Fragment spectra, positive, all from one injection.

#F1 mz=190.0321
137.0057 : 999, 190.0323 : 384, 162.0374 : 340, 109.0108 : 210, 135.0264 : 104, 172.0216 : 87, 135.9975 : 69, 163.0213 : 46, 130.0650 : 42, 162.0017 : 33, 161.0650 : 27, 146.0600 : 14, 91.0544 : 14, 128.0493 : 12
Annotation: Composition C10H8NOS+; not identified further. RT = 3.7 min.
Assigned peaks: 109.0108 C6H5S+ loss of C4H3NO; 130.0650 C9H8N+ loss of COS; 135.0264 C8H7S+ loss of C2HNO; 137.0057 C7H5OS+ loss of C3H3N; 162.0374 C9H8NS+ loss of CO; 163.0213 C9H7OS+ loss of HCN; 172.0216 C10H6NS+ loss of H2O; 190.0323 C10H8NOS+ precursor

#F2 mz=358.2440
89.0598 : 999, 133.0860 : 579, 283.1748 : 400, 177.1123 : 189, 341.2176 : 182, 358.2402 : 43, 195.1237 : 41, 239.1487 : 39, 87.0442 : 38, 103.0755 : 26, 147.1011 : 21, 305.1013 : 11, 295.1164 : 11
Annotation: Ion C15H36NO8+, likely [M+NH4]+ of C15H32O8; structure open. Class: Organooxygen compounds. RT = 3.7 min.
Assigned peaks: 89.0598 C4H9O2+; 133.0860 C6H13O3+; 177.1123 C8H17O4+; 195.1237 C8H19O5+; 283.1748 C12H27O7+ loss of C3H9NO; 341.2176 C15H33O8+ loss of NH3; 358.2402 C15H36NO8+ precursor
Candidates for C15H32O8 [M+NH4]+, with the chance of each: COCCOCCOCCOCCOCCOCCOCCO (30%); OCCCOCCOCCOCCOCCOCCOCCO (19%); CC(O)COCCOCCOCCOCCOCCOCCO (17%); CC(CO)OCCOCCOCCOCCOCCOCCO (in silico) (3%); not listed (31%)

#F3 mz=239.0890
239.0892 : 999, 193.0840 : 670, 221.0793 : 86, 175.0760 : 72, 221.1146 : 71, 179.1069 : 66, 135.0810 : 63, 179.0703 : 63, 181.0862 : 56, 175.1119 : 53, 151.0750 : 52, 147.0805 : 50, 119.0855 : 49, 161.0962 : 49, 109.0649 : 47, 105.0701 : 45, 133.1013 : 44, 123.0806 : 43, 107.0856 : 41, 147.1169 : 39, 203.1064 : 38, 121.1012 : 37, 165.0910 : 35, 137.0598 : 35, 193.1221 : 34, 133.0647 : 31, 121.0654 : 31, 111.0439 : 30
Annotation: Ion C10H16NaO5+, likely [M+Na]+ of C10H16O5; structure open. RT = 3.7 min.
Assigned peaks: 105.0701 C8H9+; 107.0856 C8H11+; 109.0649 C7H9O+; 111.0439 C6H7O2+; 119.0855 C9H11+; 121.0654 C8H9O+; 121.1012 C9H13+; 123.0806 C8H11O+; 133.0647 C9H9O+; 135.0810 C9H11O+; 137.0598 C8H9O2+; 147.0805 C10H11O+ loss of H5NaO4; 151.0750 C9H11O2+ loss of CH5NaO3; 165.0910 C10H13O2+ loss of H3NaO3; 179.0703 C10H11O3+ loss of H5NaO2; 181.0862 C10H13O3+ loss of H3NaO2; 193.0840 C9H14NaO3+ loss of CH2O2; 221.0793 C10H14NaO4+ loss of H2O; 239.0892 C10H16NaO5+ precursor

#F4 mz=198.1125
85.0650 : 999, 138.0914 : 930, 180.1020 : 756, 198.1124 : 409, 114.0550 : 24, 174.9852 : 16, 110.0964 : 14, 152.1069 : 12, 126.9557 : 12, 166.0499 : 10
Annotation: Composition C10H16NO3+; not identified further. RT = 3.8 min.
Assigned peaks: 85.0650 C5H9O+; 138.0914 C8H12NO+ loss of C2H4O2; 180.1020 C10H14NO2+ loss of H2O; 198.1124 C10H16NO3+ precursor

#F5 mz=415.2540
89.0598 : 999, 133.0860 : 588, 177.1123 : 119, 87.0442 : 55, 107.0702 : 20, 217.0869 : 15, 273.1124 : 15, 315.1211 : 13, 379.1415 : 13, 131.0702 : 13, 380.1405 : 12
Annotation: Composition C18H39O10+; not identified further. Class: Organooxygen compounds. RT = 3.8 min.
Assigned peaks: 87.0442 C4H7O2+; 89.0598 C4H9O2+; 133.0860 C6H13O3+; 177.1123 C8H17O4+

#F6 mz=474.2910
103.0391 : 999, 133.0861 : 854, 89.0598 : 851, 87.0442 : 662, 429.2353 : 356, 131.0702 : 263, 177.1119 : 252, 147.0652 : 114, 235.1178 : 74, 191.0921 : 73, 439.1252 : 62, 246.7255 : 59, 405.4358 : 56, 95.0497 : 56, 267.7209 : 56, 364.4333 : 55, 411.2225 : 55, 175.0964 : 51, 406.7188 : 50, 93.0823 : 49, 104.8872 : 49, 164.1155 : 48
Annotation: Ion C20H44NO11+, likely [M+NH4]+ of C20H40O11; structure open. RT = 3.9 min.
Assigned peaks: 87.0442 C4H7O2+; 89.0598 C4H9O2+; 95.0497 C6H7O+; 103.0391 C4H7O3+; 131.0702 C6H11O3+; 133.0861 C6H13O3+; 147.0652 C6H11O4+; 175.0964 C8H15O4+; 177.1119 C8H17O4+; 191.0921 C8H15O5+; 235.1178 C10H19O6+; 411.2225 C18H35O10+ loss of C2H9NO
Candidates for C20H40O11 [M+NH4]+, with the chance of each: CCOC(=O)COCCOCCOCCOCCOCCOCCOCCOCCO (in silico) (19%); not listed (81%)

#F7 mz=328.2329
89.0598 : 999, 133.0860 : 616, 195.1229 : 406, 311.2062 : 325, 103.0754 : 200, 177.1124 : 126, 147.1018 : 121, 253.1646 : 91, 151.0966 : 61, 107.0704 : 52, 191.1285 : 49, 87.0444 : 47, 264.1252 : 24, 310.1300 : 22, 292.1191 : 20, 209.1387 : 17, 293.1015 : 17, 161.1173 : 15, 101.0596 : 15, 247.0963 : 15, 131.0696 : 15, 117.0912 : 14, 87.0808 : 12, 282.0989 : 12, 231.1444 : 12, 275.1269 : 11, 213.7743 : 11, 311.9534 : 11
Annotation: Ion C14H34NO7+, likely [M+NH4]+ of C14H30O7; structure open. Class: Organooxygen compounds. RT = 3.9 min.
Assigned peaks: 87.0444 C4H7O2+; 89.0598 C4H9O2+; 103.0754 C5H11O2+; 107.0704 C4H11O3+; 133.0860 C6H13O3+; 147.1018 C7H15O3+; 151.0966 C6H15O4+; 177.1124 C8H17O4+; 195.1229 C8H19O5+; 253.1646 C11H25O6+ loss of C3H9NO; 311.2062 C14H31O7+ loss of NH3
Candidates for C14H30O7 [M+NH4]+, with the chance of each: OCCCOCCOCCOCCOCCOCCCO (10%); OCCCOCCCOCCOCCOCCOCCO (in silico) (5%); CC(O)COC(C)COCCOCCOCCOCCO (in silico) (4%); not listed (81%)

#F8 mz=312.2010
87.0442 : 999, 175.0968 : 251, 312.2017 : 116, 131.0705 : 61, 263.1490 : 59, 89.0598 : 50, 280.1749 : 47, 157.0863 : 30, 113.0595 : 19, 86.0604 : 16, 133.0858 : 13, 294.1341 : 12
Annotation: Ion C13H30NO7+, likely [M+NH4]+ of C13H26O7; structure open. Class: Organooxygen compounds. RT = 4.0 min.
Assigned peaks: 87.0442 C4H7O2+; 89.0598 C4H9O2+; 131.0705 C6H11O3+; 263.1490 C12H23O6+ loss of CH7NO; 280.1749 C12H26NO6+ loss of CH4O; 312.2017 C13H30NO7+ precursor
Candidates for C13H26O7 [M+NH4]+, with the chance of each: COCCOCCOCCOCCOCCOC(C)=O (18%); 2-methoxy-1,4,7,10,13,16-hexaoxacyclooctadecane, COC1COCCOCCOCCOCCOCCO1 (7%); COCCOCCOCCOCCOCCOCC=O (3%); not listed (72%)

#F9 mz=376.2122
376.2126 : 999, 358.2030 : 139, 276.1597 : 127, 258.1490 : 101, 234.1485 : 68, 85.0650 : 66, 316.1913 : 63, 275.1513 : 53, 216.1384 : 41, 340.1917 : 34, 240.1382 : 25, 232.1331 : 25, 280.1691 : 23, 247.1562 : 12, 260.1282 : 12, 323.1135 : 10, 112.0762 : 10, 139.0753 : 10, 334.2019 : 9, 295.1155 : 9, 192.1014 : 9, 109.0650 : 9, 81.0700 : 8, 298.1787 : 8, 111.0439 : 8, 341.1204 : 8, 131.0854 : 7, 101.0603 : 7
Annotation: Composition C21H30NO5+; not identified further. RT = 4.0 min.
Assigned peaks: 81.0700 C6H9+; 85.0650 C5H9O+; 101.0603 C5H9O2+; 109.0650 C7H9O+; 111.0439 C6H7O2+; 112.0762 C6H10NO+; 131.0854 C10H11+; 139.0753 C8H11O2+; 192.1014 C11H14NO2+; 216.1384 C14H18NO+; 232.1331 C14H18NO2+; 234.1485 C14H20NO2+; 240.1382 C16H18NO+; 258.1490 C16H20NO2+; 260.1282 C15H18NO3+; 275.1513 C16H21NO3+•; 276.1597 C16H22NO3+; 280.1691 C19H22NO+ loss of C2H8O4; 316.1913 C19H26NO3+ loss of C2H4O2; 334.2019 C19H28NO4+ loss of C2H2O; 340.1917 C21H26NO3+ loss of 2 H2O; 358.2030 C21H28NO4+ loss of H2O; 376.2126 C21H30NO5+ precursor

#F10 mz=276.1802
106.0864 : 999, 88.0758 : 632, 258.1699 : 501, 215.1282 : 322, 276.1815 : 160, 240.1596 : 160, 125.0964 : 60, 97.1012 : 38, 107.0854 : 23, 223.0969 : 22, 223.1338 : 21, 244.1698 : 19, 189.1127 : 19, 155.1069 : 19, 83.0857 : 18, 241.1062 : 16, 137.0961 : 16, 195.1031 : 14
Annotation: Ion C13H26NO5+, likely [M+H]+ of C13H25NO5; structure open. RT = 4.2 min.
Assigned peaks: 88.0758 C4H10NO+; 106.0864 C4H12NO2+; 125.0964 C8H13O+; 215.1282 C11H19O4+ loss of C2H7NO; 240.1596 C13H22NO3+ loss of 2 H2O; 258.1699 C13H24NO4+ loss of H2O; 276.1815 C13H26NO5+ precursor
Candidates for C13H25NO5 [M+H]+, with the chance of each: O=C(O)CCCCCCCC(=O)OCCNCCO (in silico) (19%); O=C(O)CCCCCCCC(=O)N(CCO)CCO (in silico) (5%); not listed (76%)

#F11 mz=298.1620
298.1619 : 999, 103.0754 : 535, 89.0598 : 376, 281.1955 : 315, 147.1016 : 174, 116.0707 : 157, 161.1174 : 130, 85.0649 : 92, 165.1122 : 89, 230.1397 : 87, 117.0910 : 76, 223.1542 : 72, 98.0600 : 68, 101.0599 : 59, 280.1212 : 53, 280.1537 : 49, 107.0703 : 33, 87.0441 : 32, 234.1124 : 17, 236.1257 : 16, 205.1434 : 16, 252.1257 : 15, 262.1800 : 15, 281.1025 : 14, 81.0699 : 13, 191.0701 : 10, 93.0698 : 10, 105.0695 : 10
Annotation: Ion C13H25NNaO5+, likely [M+Na]+ of C13H25NO5; structure open. Another ion of the same compound would help confirm this. RT = 4.2 min.
Assigned peaks: 85.0649 C5H9O+; 87.0441 C4H7O2+; 89.0598 C4H9O2+; 98.0600 C5H8NO+; 101.0599 C5H9O2+; 103.0754 C5H11O2+; 107.0703 C4H11O3+; 116.0707 C5H10NO2+; 117.0910 C6H13O2+; 147.1016 C7H15O3+; 161.1174 C8H17O3+; 165.1122 C7H17O4+; 223.1542 C10H23O5+ loss of C3H2NNa; 230.1397 C11H20NO4+ loss of C2H5NaO; 298.1619 C13H25NNaO5+ precursor

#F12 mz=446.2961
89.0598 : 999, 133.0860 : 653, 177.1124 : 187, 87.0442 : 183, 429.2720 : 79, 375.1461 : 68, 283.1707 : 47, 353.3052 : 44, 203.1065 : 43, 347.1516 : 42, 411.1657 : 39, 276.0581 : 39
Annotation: Ion C19H44NO10+, likely [M+NH4]+ of C19H40O10; structure open. Class: Organooxygen compounds. RT = 4.2 min.
Assigned peaks: 87.0442 C4H7O2+; 89.0598 C4H9O2+; 133.0860 C6H13O3+; 177.1124 C8H17O4+; 203.1065 C13H15O2+
Candidates for C19H40O10 [M+NH4]+, with the chance of each: CC(O)COCCOCCOCCOCCOCCOCCOCCOCCO (27%); CC(CO)OCCOCCOCCOCCOCCOCCOCCOCCO (in silico) (9%); nonaethylene glycol monomethyl ether, COCCOCCOCCOCCOCCOCCOCCOCCOCCO (7%); OCCCOCCOCCOCCOCCOCCOCCOCCOCCO (in silico) (4%); not listed (53%)

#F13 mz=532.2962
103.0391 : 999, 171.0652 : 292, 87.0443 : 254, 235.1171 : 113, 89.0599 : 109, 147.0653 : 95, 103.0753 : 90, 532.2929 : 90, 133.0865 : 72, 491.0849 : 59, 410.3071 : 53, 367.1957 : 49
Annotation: Ion C22H46NO13+, likely [M+NH4]+ of C22H42O13; structure open. Class: Carboxylic acids and derivatives. RT = 4.3 min.
Assigned peaks: 87.0443 C4H7O2+; 89.0599 C4H9O2+; 103.0391 C4H7O3+; 103.0753 C5H11O2+; 133.0865 C6H13O3+; 147.0653 C6H11O4+; 171.0652 C8H11O4+; 235.1171 C10H19O6+; 367.1957 C16H31O9+; 532.2929 C22H46NO13+ precursor
Candidates for C22H42O13 [M+NH4]+, with the chance of each: COC(=O)CCOCCOCCOCCOCCOCCOCCOCCOCCOCC(=O)O (20%); O=CCOCCOCCOCCOCCOCCOCCOCCOCCOCCOCC(=O)O (18%); COC(=O)COCCOCCOCCOCCOCCOCCOCCOCCOCC(=O)OC (6%); CC(=O)OCCOCCOCCOCCOCCOCCOCCOCCOCCOCC(=O)O (6%); not listed (50%)

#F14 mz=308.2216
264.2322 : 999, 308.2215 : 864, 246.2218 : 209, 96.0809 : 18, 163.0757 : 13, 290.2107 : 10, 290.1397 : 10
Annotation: Best ion formula, uncertain: C18H30NO3+. Another ion of the same compound would help confirm this. RT = 4.3 min.
Assigned peaks: 246.2218 C17H28N+ loss of CH2O3; 264.2322 C17H30NO+ loss of CO2; 308.2215 C18H30NO3+ precursor

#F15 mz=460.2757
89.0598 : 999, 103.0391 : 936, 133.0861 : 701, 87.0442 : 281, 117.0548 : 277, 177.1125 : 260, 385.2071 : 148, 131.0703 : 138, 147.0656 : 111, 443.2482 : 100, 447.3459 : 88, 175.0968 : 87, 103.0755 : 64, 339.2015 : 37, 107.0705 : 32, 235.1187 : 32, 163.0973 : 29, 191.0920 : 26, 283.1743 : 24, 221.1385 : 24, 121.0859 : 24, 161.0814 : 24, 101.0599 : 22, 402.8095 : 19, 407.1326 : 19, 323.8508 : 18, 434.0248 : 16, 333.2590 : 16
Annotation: Ion C19H42NO11+, likely [M+NH4]+ of C19H38O11; structure open. Class: Carboxylic acids and derivatives. RT = 4.3 min.
Assigned peaks: 87.0442 C4H7O2+; 89.0598 C4H9O2+; 103.0391 C4H7O3+; 103.0755 C5H11O2+; 117.0548 C5H9O3+; 131.0703 C6H11O3+; 133.0861 C6H13O3+; 147.0656 C6H11O4+; 175.0968 C8H15O4+; 177.1125 C8H17O4+; 385.2071 C16H33O10+ loss of C3H9NO; 443.2482 C19H39O11+ loss of NH3
Candidates for C19H38O11 [M+NH4]+, with the chance of each: O=C(O)CCOCCOCCOCCOCCOCCOCCOCCOCCO (11%); COC(=O)COCCOCCOCCOCCOCCOCCOCCOCCO (9%); not listed (80%)

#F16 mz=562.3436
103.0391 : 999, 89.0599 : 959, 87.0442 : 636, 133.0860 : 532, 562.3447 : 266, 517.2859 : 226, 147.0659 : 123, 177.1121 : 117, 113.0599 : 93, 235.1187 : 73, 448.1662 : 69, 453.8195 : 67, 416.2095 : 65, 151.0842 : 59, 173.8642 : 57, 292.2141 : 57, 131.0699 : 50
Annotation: Ion C24H52NO13+, likely [M+NH4]+ of C24H48O13; structure open. Class: Carboxylic acids and derivatives. RT = 4.4 min.
Assigned peaks: 87.0442 C4H7O2+; 89.0599 C4H9O2+; 103.0391 C4H7O3+; 113.0599 C6H9O2+; 131.0699 C6H11O3+; 133.0860 C6H13O3+; 147.0659 C6H11O4+; 177.1121 C8H17O4+; 235.1187 C10H19O6+; 517.2859 C22H45O13+ loss of C2H7N; 562.3447 C24H52NO13+ precursor
Candidates for C24H48O13 [M+NH4]+, with the chance of each: CCOC(=O)COCCOCCOCCOCCOCCOCCOCCOCCOCCOCCO (in silico) (19%); COC(=O)CCOCCOCCOCCOCCOCCOCCOCCOCCOCCOCCO (3%); not listed (78%)

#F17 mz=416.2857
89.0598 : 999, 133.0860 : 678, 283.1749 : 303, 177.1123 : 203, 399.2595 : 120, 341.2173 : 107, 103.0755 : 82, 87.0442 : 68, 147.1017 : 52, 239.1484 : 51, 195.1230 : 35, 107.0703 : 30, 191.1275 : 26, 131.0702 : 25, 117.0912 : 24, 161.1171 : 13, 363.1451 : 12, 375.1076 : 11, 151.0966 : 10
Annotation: Ion C18H42NO9+, likely [M+NH4]+ of C18H38O9; structure open. Class: Organooxygen compounds. RT = 4.5 min.
Assigned peaks: 87.0442 C4H7O2+; 89.0598 C4H9O2+; 103.0755 C5H11O2+; 133.0860 C6H13O3+; 147.1017 C7H15O3+; 177.1123 C8H17O4+; 239.1484 C10H23O6+; 283.1749 C12H27O7+; 341.2173 C15H33O8+ loss of C3H9NO; 399.2595 C18H39O9+ loss of NH3
Candidates for C18H38O9 [M+NH4]+, with the chance of each: CC(O)COC(C)COCCOCCOCCOCCOCCOCCO (in silico) (13%); COCCOCCOCCOCCOCCOCCOCCOCCCO (5%); COCCOCCOCCOCCOCCOCCOCCOCCOC (5%); CC(CO)OCC(C)OCCOCCOCCOCCOCCOCCO (in silico) (3%); not listed (74%)

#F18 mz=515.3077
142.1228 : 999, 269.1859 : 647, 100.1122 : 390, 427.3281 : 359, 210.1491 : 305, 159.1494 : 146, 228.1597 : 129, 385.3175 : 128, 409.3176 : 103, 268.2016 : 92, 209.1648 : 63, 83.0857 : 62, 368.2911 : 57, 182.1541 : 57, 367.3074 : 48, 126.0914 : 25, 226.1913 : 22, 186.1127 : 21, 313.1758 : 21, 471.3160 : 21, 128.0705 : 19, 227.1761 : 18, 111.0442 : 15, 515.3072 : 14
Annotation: Ion C24H43N4O8+, likely [M+H]+ of C24H42N4O8; structure open. RT = 4.5 min.
Assigned peaks: 83.0857 C6H11+; 100.1122 C6H14N+; 142.1228 C8H16NO+; 159.1494 C8H19N2O+; 182.1541 C11H20NO+; 209.1648 C12H21N2O+; 210.1491 C12H20NO2+; 228.1597 C12H22NO3+; 268.2016 C14H26N3O2+; 269.1859 C14H25N2O3+; 367.3074 C20H39N4O2+; 368.2911 C20H38N3O3+; 385.3175 C20H41N4O3+; 409.3176 C22H41N4O3+; 427.3281 C22H43N4O4+ loss of C2O4; 515.3072 C24H43N4O8+ precursor
Candidates for C24H42N4O8 [M+H]+, with the chance of each: O=C(O)CC(=O)NCCCCCCNC(=O)CCCCC(=O)NCCCCCCNC(=O)CC(=O)O (in silico) (18%); not listed (82%)

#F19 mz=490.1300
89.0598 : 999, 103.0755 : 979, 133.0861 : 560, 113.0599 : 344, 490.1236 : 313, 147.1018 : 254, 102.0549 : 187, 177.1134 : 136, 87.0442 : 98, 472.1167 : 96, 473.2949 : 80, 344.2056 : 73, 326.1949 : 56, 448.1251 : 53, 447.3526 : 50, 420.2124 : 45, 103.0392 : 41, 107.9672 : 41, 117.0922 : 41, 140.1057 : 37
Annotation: The ion is best explained as C20H18F2N7O6+. RT = 4.6 min.
Assigned peaks: 87.0442 C4H7O2+; 89.0598 C4H9O2+; 102.0549 C4H8NO2+; 103.0392 C4H7O3+; 103.0755 C5H11O2+; 113.0599 C6H9O2+; 133.0861 C6H13O3+; 177.1134 C9H13N4+; 472.1167 C20H16F2N7O5+ loss of H2O; 490.1236 C20H18F2N7O6+ precursor

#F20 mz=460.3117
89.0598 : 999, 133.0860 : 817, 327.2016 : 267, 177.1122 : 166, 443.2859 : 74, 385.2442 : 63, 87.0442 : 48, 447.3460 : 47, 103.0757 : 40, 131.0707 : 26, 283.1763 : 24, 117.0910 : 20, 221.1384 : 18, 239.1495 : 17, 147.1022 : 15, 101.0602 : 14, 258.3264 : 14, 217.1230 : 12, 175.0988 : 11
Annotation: Ion C20H46NO10+, likely [M+NH4]+ of C20H42O10; structure open. Class: Organooxygen compounds. RT = 4.6 min.
Assigned peaks: 87.0442 C4H7O2+; 89.0598 C4H9O2+; 103.0757 C5H11O2+; 133.0860 C6H13O3+; 177.1122 C8H17O4+; 327.2016 C14H31O8+; 385.2442 C17H37O9+ loss of C3H9NO; 443.2859 C20H43O10+ loss of NH3
Candidates for C20H42O10 [M+NH4]+, with the chance of each: CC(O)COC(C)COCCOCCOCCOCCOCCOCCOCCO (in silico) (9%); CC(CO)OCC(C)OCCOCCOCCOCCOCCOCCOCCO (in silico) (6%); not listed (85%)

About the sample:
Organism or sample type: Pseudo-nitzschia subpacifica
MS platform: Q-Exactive
Preparation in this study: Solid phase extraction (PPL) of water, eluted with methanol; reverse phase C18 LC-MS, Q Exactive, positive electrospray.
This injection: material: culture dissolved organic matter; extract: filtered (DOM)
Study: Pseudonitzschia Metabolomes
Tags: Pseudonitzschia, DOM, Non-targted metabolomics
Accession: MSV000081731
